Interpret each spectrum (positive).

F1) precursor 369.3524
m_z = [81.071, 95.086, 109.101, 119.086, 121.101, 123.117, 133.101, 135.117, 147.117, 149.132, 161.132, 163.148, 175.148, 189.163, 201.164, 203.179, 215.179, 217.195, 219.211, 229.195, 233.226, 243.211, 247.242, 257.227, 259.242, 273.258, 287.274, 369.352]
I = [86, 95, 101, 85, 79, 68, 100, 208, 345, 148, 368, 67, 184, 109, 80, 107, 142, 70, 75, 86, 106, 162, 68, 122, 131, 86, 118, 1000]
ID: Composition C27H45+; not identified further. Confidence 1.00. Retention 637 s.
Fragment ions: 369.352: C27H45+ (precursor); 287.274: C21H35+ (C6H10 lost); 273.258: C20H33+ (C7H12 lost); 259.242: C19H31+ (C8H14 lost); 257.227: C19H29+ (C8H16 lost); 247.242: C18H31+ (C9H14 lost); 243.211: C18H27+ (C9H18 lost); 233.226: C17H29+ (C10H16 lost); 229.195: C17H25+ (C10H20 lost); 219.211: C16H27+ (C11H18 lost); 217.195: C16H25+ (C11H20 lost); 215.179: C16H23+ (C11H22 lost); 203.179: C15H23+ (C12H22 lost); 201.164: C15H21+ (C12H24 lost); 189.163: C14H21+ (C13H24 lost); 175.148: C13H19+ (C14H26 lost); 163.148: C12H19+; 161.132: C12H17+; 149.132: C11H17+; 147.117: C11H15+; 135.117: C10H15+; 133.101: C10H13+; 123.117: C9H15+; 121.101: C9H13+; 119.086: C9H11+; 109.101: C8H13+; 95.086: C7H11+

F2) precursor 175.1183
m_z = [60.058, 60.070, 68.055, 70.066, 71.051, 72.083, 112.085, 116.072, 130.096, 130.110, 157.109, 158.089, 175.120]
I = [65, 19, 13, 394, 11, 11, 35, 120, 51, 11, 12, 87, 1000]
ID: [M+H]+, C6H14N4O2, N=C(N)NCCCC(N)C(=O)O, Arginine [level 2]. Retention 203 s.
Fragment ions: 175.120: C6H15N4O2+ (precursor); 70.066: C4H8N+ (C2H7N3O2 lost)

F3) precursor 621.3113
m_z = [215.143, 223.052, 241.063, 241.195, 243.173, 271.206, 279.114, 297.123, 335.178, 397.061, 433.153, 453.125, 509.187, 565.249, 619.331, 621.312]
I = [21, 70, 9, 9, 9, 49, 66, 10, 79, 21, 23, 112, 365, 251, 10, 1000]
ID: Ion C33H51O7P2+, likely [M+H]+ of C33H50O7P2; structure open. Confidence 0.94. Retention 278 s.
Ranked candidates for C33H50O7P2 [M+H]+: CC(C)(C)c1ccc(OP2OCC3(CO2)COP(=O)(Oc2ccc(C(C)(C)C)cc2C(C)(C)C)OC3)c(C(C)(C)C)c1 (0.30); CC(C)(C)c1ccc(OP2(=O)OCC3(CO2)COP(=O)(c2ccc(C(C)(C)C)cc2C(C)(C)C)OC3)c(C(C)(C)C)c1 (in silico) (0.04); something else (0.66)
Fragment ions: 621.312: C33H51O7P2+ (precursor); 565.249: C29H43O7P2+ (C4H8 lost); 509.187: C25H35O7P2+ (C8H16 lost); 453.125: C21H27O7P2+ (C12H24 lost); 433.153: C19H31O7P2+ (C14H20 lost); 397.061: C17H19O7P2+; 335.178: C19H28O3P+; 279.114: C15H20O3P+; 271.206: C19H27O+; 223.052: C11H12O3P+; 215.143: C15H19O+

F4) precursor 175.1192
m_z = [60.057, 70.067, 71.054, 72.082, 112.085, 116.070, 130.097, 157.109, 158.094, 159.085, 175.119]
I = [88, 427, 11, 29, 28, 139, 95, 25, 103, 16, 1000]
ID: Neutral formula C6H14N4O2 ([M+H]+); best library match Arginine, SMILES N=C(N)NCCCC(N)C(=O)O. Retention 173 s.
Fragment ions: 175.119: C6H15N4O2+ (precursor); 157.109: C6H13N4O+ (H2O lost); 130.097: C5H12N3O+ (CH3NO lost); 116.070: C5H10NO2+ (piece *CCCC(N)C(=O)O)

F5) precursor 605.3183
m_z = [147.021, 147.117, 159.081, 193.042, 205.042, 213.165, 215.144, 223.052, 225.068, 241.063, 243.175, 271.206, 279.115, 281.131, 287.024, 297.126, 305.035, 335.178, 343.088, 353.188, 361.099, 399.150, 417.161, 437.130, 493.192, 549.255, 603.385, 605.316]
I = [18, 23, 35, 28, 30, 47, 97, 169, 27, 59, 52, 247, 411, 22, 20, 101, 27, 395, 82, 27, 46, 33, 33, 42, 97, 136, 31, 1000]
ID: C33H50O6P2, [M+H]+: Bis (2,4-di-tert-butylphenyl) pentaerythritol diphosphite or an isomer (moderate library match). c1cc(C(C)(C)C)cc(C(C)(C)C)c1OP1OCC2(CO1)COP(Oc1ccc(C(C)(C)C)cc1C(C)(C)C)OC2. Retention 435 s.
Fragment ions: 605.316: C33H51O6P2+ (precursor); 335.178: C19H28O3P+; 279.115: C15H20O3P+; 271.206: C19H27O+; 243.175: C17H23O+; 223.052: C11H12O3P+; 215.144: C15H19O+; 213.165: C16H21+; 159.081: C11H11O+

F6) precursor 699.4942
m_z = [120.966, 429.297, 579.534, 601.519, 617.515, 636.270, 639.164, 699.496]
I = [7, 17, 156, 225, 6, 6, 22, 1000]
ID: Ion C37H73NaO8P+, likely [M+Na]+ of C37H73O8P; structure open. Class: Glycerophospholipids. Confidence 0.99. Retention 687 s.
Fragment ions: 699.496: C37H73NaO8P+ (precursor); 601.519: C37H70NaO4+ (H3PO4 lost); 579.534: C35H72NaO4+ (C2HO4P lost); 429.297: C20H46O7P+

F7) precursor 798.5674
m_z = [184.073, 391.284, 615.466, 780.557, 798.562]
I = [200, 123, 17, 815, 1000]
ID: Ion C44H81NO9P+, likely [M+H]+ of C44H80NO9P; structure open. Confidence 0.91. Retention 297 s.
Fragment ions: 798.562: C44H81NO9P+ (precursor); 780.557: C44H79NO8P+ (H2O lost); 391.284: C24H39O4+; 184.073: C5H15NO4P+

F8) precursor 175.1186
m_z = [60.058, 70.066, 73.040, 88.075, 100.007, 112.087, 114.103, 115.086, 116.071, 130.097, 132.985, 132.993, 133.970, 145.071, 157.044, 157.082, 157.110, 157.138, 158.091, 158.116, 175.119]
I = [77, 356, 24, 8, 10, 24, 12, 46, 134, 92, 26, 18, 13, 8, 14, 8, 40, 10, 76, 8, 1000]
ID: Putatively Arginine (C6H14N4O2, [M+H]+): C(=N)(N)NCCCC(N)C(=O)O. Retention 696 s.
Fragment ions: 175.119: C6H15N4O2+ (precursor); 130.097: C5H12N3O+ (CH3NO lost); 116.071: C5H10NO2+ (piece *CCCC(N)C(=O)O); 115.086: C5H11N2O+ (CH4N2O lost); 114.103: C5H12N3+ (CH3NO2 lost); 112.087: C5H10N3+ (CH5NO2 lost)

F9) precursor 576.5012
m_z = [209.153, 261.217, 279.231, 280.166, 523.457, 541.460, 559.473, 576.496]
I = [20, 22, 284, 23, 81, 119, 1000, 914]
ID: Ion C36H66NO4+, likely [M+NH4]+ of C36H62O4; structure open. Confidence 0.96. Retention 231 s.
Fragment ions: 576.496: C36H66NO4+ (precursor); 559.473: C36H63O4+ (NH3 lost); 541.460: C36H61O3+ (H2O + NH3 lost); 279.231: C18H31O2+

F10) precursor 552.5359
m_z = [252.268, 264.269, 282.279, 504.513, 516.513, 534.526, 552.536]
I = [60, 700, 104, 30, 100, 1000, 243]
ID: Head-group and chain ions give ceramide: Cer 18:1;O2/17:0, C35H69NO3, [M+H]+. Retention 435 s.
Fragment ions: 552.536: C35H70NO3+ (precursor); 534.526: C35H68NO2+ (H2O lost); 516.513: C35H66NO+ (2 H2O lost); 282.279: C18H36NO+; 264.269: C18H34N+; 252.268: C17H34N+

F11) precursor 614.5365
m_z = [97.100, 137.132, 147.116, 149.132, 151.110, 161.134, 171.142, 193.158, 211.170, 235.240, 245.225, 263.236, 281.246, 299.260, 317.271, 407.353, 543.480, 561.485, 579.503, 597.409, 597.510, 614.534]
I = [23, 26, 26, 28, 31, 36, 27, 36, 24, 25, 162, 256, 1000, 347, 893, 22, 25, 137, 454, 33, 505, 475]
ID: Ion C36H72NO6+, likely [M+NH4]+ of C36H68O6; structure open. Confidence 0.91. Retention 174 s.
Fragment ions: 614.534: C36H72NO6+ (precursor); 597.510: C36H69O6+ (NH3 lost); 561.485: C36H65O4+ (2 H2O + NH3 lost); 317.271: C18H37O4+; 299.260: C18H35O3+; 281.246: C18H33O2+; 263.236: C18H31O+; 245.225: C18H29+

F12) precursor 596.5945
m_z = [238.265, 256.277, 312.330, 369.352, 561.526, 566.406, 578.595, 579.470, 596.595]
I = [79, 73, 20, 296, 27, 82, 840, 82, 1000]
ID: No annotation. Retention 491 s.

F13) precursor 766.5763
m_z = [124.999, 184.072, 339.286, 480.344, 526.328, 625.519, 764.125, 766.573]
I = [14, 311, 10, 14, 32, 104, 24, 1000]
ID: Level 3: PC O-36:5 | C44H80NO7P | [M+H]+. Retention 391 s.
Fragment ions: 766.573: C44H81NO7P+ (precursor); 526.328: C28H49NO6P+; 480.344: C24H51NO6P+; 184.072: C9H12O4+•; 124.999: C2H6O4P+

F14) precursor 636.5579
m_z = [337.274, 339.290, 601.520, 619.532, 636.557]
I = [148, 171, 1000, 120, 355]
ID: Ion C39H74NO5+, likely [M+NH4]+ of C39H70O5; structure open. Confidence 0.99. Retention 469 s.
Fragment ions: 636.557: C39H74NO5+ (precursor); 619.532: C39H71O5+ (NH3 lost); 601.520: C39H69O4+ (H2O + NH3 lost); 339.290: C21H39O3+; 337.274: C21H37O3+

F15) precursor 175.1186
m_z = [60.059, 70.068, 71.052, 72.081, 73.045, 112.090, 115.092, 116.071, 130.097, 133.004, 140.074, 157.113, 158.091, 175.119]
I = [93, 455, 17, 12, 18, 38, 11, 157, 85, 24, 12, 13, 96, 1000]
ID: C6H14N4O2, seen as [M+H]+. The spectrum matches Arginine, N=C(N)NCCCC(N)C(=O)O (MSI level 2). Retention 489 s.
Fragment ions: 175.119: C6H15N4O2+ (precursor); 130.097: C5H12N3O+ (CH3NO lost); 116.071: C5H10NO2+ (piece *CCCC(N)C(=O)O); 72.081: C4H10N+ (C2H5N3O2 lost)

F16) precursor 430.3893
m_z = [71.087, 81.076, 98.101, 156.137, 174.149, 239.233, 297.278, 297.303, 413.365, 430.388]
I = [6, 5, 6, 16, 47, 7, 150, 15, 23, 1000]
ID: Ion C25H52NO4+, likely [M+H]+ of C25H51NO4; structure open. Confidence 0.95. Retention 241 s.
Ranked candidates for C25H51NO4 [M+H]+: CCCCCCCCCCCCCCCC(=O)OC(C)CN(CC(C)O)CC(C)O (in silico) (0.17); something else (0.83)
Fragment ions: 430.388: C25H52NO4+ (precursor); 413.365: C25H49O4+ (NH3 lost); 297.278: C19H37O2+ (C6H15NO2 lost); 174.149: C9H20NO2+

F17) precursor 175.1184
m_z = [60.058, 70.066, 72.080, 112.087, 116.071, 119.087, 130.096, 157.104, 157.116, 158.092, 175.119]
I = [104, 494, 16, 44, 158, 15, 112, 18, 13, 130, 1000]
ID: [M+H]+ of Arginine (C6H14N4O2); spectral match. N=C(N)NCCCC(N)C(=O)O. Retention 183 s.
Fragment ions: 175.119: C6H15N4O2+ (precursor); 158.092: C6H12N3O2+ (NH3 lost); 116.071: C5H10NO2+ (piece *CCCC(N)C(=O)O); 112.087: C5H10N3+ (CH5NO2 lost); 72.080: C4H10N+ (C2H5N3O2 lost)

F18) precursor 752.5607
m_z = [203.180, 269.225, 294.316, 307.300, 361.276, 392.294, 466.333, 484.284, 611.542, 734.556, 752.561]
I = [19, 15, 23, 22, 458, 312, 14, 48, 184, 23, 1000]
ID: Lipid PE O-38:5 (C43H78NO7P, [M+H]+); chains and positions are not fixed. Confidence 0.99. Retention 438 s.
Fragment ions: 752.561: C43H79NO7P+ (precursor); 611.542: C41H71O3+ (C2H8NO4P lost); 484.284: C25H43NO6P+; 361.276: C23H37O3+; 307.300: C21H39O+; 294.316: C20H40N+; 203.180: C15H23+

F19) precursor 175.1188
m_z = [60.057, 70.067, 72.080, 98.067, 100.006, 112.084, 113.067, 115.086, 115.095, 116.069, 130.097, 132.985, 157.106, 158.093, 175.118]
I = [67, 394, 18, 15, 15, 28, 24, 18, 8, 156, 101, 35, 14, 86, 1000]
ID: C6H14N4O2, seen as [M+H]+. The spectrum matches Arginine, N=C(N)NCCCC(N)C(=O)O (MSI level 2). Retention 507 s.
Fragment ions: 175.118: C6H15N4O2+ (precursor); 158.093: C6H12N3O2+ (NH3 lost); 130.097: C5H12N3O+ (CH3NO lost); 115.086: C5H11N2O+ (CH4N2O lost); 72.080: C4H10N+ (C2H5N3O2 lost)

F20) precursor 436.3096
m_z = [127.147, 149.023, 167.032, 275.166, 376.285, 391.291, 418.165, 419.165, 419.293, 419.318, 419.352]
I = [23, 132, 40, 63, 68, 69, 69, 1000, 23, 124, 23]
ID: Not annotated. Retention 273 s.

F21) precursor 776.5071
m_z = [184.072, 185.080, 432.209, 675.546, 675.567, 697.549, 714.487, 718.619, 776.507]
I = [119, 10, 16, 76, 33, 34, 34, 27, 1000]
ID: No confident match or formula. Retention 309 s.

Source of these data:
Run type: pooled QC
Title: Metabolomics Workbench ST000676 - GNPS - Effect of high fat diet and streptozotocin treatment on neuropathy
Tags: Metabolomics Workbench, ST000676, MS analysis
